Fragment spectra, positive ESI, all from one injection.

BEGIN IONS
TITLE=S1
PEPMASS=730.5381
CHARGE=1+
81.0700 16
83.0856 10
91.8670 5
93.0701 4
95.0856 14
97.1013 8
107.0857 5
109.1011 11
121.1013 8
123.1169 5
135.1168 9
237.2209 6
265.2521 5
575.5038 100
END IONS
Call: Ion formula C40H77NO8P+; adduct and structure open. Likely class: Glycerophospholipids. RT 9.7 min.
Fragment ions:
m/z 81.0700 C6H9+
m/z 83.0856 C6H11+
m/z 95.0856 C7H11+
m/z 97.1013 C7H13+
m/z 107.0857 C8H11+
m/z 109.1011 C8H13+
m/z 121.1013 C9H13+
m/z 123.1169 C9H15+
m/z 135.1168 C10H15+
m/z 237.2209 C16H29O+
m/z 265.2521 C18H33O+
m/z 575.5038 C37H67O4+

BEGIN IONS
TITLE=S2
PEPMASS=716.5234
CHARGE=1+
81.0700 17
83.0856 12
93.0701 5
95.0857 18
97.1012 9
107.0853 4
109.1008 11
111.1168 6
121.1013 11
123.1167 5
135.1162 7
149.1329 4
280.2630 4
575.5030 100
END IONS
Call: Fragments are those of a phosphatidylethanolamine. Mass fits PE 34:2, C39H74NO8P, as [M+H]+. RT 9.2 min.
Fragment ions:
m/z 81.0700 C6H9+
m/z 83.0856 C6H11+
m/z 93.0701 C7H9+
m/z 95.0857 C7H11+
m/z 97.1012 C7H13+
m/z 109.1008 C8H13+
m/z 111.1168 C8H15+
m/z 121.1013 C9H13+
m/z 123.1167 C9H15+
m/z 135.1162 C10H15+
m/z 280.2630 C18H34NO+
m/z 575.5030 C37H67O4+

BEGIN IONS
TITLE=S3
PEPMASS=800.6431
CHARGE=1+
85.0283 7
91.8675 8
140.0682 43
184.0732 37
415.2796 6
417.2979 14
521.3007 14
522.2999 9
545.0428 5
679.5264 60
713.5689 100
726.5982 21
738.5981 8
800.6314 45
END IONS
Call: No confident match or formula. RT 9.8 min.

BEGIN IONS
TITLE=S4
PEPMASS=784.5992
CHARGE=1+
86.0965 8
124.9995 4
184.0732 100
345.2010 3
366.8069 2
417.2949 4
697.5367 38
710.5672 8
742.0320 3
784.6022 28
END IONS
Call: Unknown. RT 9.8 min.

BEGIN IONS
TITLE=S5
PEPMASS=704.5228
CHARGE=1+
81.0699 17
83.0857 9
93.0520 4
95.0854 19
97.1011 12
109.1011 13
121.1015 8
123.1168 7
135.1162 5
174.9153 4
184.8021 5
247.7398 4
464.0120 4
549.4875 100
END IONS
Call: Ion formula C38H75NO8P+; adduct and structure open. Likely class: Glycerophospholipids. RT 9.5 min.
Fragment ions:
m/z 81.0699 C6H9+
m/z 83.0857 C6H11+
m/z 95.0854 C7H11+
m/z 97.1011 C7H13+
m/z 109.1011 C8H13+
m/z 121.1015 C9H13+
m/z 123.1168 C9H15+
m/z 135.1162 C10H15+
m/z 549.4875 C35H65O4+

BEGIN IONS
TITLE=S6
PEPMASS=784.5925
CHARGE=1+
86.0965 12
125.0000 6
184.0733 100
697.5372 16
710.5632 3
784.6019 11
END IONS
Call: No annotation. RT 9.6 min.

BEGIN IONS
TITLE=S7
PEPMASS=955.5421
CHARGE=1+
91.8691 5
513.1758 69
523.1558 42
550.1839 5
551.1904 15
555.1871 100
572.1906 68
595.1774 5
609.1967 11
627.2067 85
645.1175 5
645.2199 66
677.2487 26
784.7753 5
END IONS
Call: Not annotated. RT 9.3 min.

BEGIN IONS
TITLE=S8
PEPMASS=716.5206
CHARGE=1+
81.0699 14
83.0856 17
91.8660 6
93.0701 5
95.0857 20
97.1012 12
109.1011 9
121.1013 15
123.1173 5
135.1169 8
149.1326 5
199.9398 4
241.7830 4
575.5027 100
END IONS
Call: Level 3: PE 34:2 | C39H74NO8P | [M+H]+. RT 9.0 min.
Fragment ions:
m/z 81.0699 C6H9+
m/z 83.0856 C6H11+
m/z 93.0701 C7H9+
m/z 95.0857 C7H11+
m/z 97.1012 C7H13+
m/z 109.1011 C8H13+
m/z 121.1013 C9H13+
m/z 123.1173 C9H15+
m/z 135.1169 C10H15+
m/z 149.1326 C11H17+
m/z 575.5027 C37H67O4+

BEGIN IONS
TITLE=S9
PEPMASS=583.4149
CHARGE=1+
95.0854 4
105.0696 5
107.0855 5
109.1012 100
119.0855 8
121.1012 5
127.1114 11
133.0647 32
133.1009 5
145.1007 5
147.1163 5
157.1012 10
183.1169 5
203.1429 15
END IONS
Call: Ion formula C40H55O3+; adduct and structure open. Likely class: Prenol lipids. RT 9.0 min.
Fragment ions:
m/z 95.0854 C7H11+
m/z 105.0696 C8H9+
m/z 107.0855 C8H11+
m/z 109.1012 C8H13+
m/z 119.0855 C9H11+
m/z 121.1012 C9H13+
m/z 127.1114 C8H15O+
m/z 133.0647 C9H9O+
m/z 133.1009 C10H13+
m/z 145.1007 C11H13+
m/z 147.1163 C11H15+
m/z 157.1012 C12H13+
m/z 183.1169 C14H15+
m/z 203.1429 C14H19O+

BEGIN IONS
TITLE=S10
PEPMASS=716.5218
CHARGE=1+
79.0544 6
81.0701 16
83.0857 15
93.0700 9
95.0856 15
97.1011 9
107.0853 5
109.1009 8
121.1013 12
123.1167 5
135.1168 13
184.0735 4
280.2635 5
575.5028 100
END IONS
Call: Fragments are those of a phosphatidylethanolamine. Mass fits PE 34:2, C39H74NO8P, as [M+H]+. RT 9.1 min.
Fragment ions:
m/z 79.0544 C6H7+
m/z 81.0701 C6H9+
m/z 83.0857 C6H11+
m/z 93.0700 C7H9+
m/z 95.0856 C7H11+
m/z 97.1011 C7H13+
m/z 107.0853 C8H11+
m/z 109.1009 C8H13+
m/z 121.1013 C9H13+
m/z 123.1167 C9H15+
m/z 135.1168 C10H15+
m/z 280.2635 C18H34NO+
m/z 575.5028 C37H67O4+

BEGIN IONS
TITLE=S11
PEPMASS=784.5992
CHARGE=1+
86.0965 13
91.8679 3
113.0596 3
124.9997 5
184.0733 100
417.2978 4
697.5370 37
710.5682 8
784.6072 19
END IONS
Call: No annotation. RT 9.6 min.

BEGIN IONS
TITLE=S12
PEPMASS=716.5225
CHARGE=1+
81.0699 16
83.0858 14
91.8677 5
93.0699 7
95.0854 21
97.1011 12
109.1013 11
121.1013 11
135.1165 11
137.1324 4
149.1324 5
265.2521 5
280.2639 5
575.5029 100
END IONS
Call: PE 34:2, C39H74NO8P, [M+H]+; phosphatidylethanolamine by its class-specific fragments. RT 9.0 min.
Fragment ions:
m/z 81.0699 C6H9+
m/z 83.0858 C6H11+
m/z 93.0699 C7H9+
m/z 95.0854 C7H11+
m/z 97.1011 C7H13+
m/z 109.1013 C8H13+
m/z 121.1013 C9H13+
m/z 135.1165 C10H15+
m/z 137.1324 C10H17+
m/z 149.1324 C11H17+
m/z 265.2521 C18H33O+
m/z 280.2639 C18H34NO+
m/z 575.5029 C37H67O4+

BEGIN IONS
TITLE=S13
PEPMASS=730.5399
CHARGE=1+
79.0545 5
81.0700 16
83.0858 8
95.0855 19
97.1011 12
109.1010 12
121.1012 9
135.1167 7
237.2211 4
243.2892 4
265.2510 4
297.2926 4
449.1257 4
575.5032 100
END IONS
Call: Ion formula C40H77NO8P+; adduct and structure open. Likely class: Glycerophospholipids. RT 9.9 min.
Fragment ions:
m/z 79.0545 C6H7+
m/z 81.0700 C6H9+
m/z 83.0858 C6H11+
m/z 95.0855 C7H11+
m/z 97.1011 C7H13+
m/z 109.1010 C8H13+
m/z 121.1012 C9H13+
m/z 135.1167 C10H15+
m/z 237.2211 C16H29O+
m/z 575.5032 C37H67O4+

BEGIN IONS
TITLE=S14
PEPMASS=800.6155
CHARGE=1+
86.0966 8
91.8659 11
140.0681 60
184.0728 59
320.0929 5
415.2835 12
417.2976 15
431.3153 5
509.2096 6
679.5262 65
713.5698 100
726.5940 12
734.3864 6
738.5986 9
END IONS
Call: Formula only (level 4): ion C45H87NO8P+; adduct uncertain. RT 9.6 min.
Fragment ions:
m/z 86.0966 C5H12N+
m/z 184.0728 C5H15NO4P+
m/z 431.3153 C27H43O4+
m/z 679.5262 C37H76O8P+

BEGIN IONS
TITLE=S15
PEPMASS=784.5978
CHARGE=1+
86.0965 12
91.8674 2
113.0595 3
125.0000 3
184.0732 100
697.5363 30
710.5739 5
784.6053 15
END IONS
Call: Unassigned. RT 9.4 min.

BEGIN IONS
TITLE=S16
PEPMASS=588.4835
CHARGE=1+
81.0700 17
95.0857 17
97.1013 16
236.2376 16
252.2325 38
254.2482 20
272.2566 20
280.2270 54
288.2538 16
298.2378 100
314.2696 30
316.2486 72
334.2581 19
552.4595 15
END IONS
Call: C33H66NO7+; most likely C33H65NO7 as [M+H]+. No structure assigned. RT 9.7 min.
Fragment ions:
m/z 81.0700 C6H9+
m/z 95.0857 C7H11+
m/z 97.1013 C7H13+
m/z 236.2376 C16H30N+
m/z 252.2325 C16H30NO+
m/z 254.2482 C16H32NO+
m/z 280.2270 C17H30NO2+
m/z 288.2538 C16H34NO3+
m/z 298.2378 C17H32NO3+
m/z 314.2696 C18H36NO3+
m/z 316.2486 C17H34NO4+
m/z 334.2581 C17H36NO5+

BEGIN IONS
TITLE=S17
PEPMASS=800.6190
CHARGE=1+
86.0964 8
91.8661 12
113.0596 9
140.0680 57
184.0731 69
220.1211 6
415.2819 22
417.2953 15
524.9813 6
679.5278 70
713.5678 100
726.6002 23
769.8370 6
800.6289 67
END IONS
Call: No confident match or formula. RT 9.6 min.

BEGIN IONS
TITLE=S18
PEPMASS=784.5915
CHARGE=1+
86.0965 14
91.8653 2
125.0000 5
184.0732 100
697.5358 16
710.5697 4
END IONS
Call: No annotation. RT 9.0 min.

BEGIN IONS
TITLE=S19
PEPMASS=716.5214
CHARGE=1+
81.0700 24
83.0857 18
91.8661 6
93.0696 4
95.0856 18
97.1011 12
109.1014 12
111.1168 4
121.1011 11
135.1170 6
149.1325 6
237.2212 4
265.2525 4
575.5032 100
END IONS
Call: PE 34:2, C39H74NO8P, [M+H]+; phosphatidylethanolamine by its class-specific fragments. Only the total of carbons and double bonds is known. RT 9.2 min.
Fragment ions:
m/z 81.0700 C6H9+
m/z 83.0857 C6H11+
m/z 93.0696 C7H9+
m/z 95.0856 C7H11+
m/z 97.1011 C7H13+
m/z 109.1014 C8H13+
m/z 111.1168 C8H15+
m/z 121.1011 C9H13+
m/z 135.1170 C10H15+
m/z 149.1325 C11H17+
m/z 237.2212 C16H29O+
m/z 575.5032 C37H67O4+

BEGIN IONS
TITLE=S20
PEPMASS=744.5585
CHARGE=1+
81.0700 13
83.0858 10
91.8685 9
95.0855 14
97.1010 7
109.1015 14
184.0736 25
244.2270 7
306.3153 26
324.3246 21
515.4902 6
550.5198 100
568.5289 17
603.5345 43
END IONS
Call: Ion formula C41H78NO10+; adduct and structure open. Likely class: Sphingolipids. RT 9.6 min.
Fragment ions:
m/z 81.0700 C6H9+
m/z 83.0858 C6H11+
m/z 95.0855 C7H11+
m/z 97.1010 C7H13+
m/z 109.1015 C8H13+
m/z 184.0736 C9H12O4+•
m/z 244.2270 C14H30NO2+
m/z 306.3153 C21H40N+
m/z 550.5198 C35H68NO3+
m/z 568.5289 C35H70NO4+
m/z 603.5345 C39H71O4+

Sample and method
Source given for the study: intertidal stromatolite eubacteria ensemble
Instrument: Q Exactive
Preparation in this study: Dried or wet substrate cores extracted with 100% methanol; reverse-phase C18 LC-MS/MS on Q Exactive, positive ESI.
Sample: core depth: top; time: day 2; setting: Middle of pool; material: stromatolite substrate core; method: C18 reverse phase, positive ESI, Q Exactive; extract: methanol (100%)
Title: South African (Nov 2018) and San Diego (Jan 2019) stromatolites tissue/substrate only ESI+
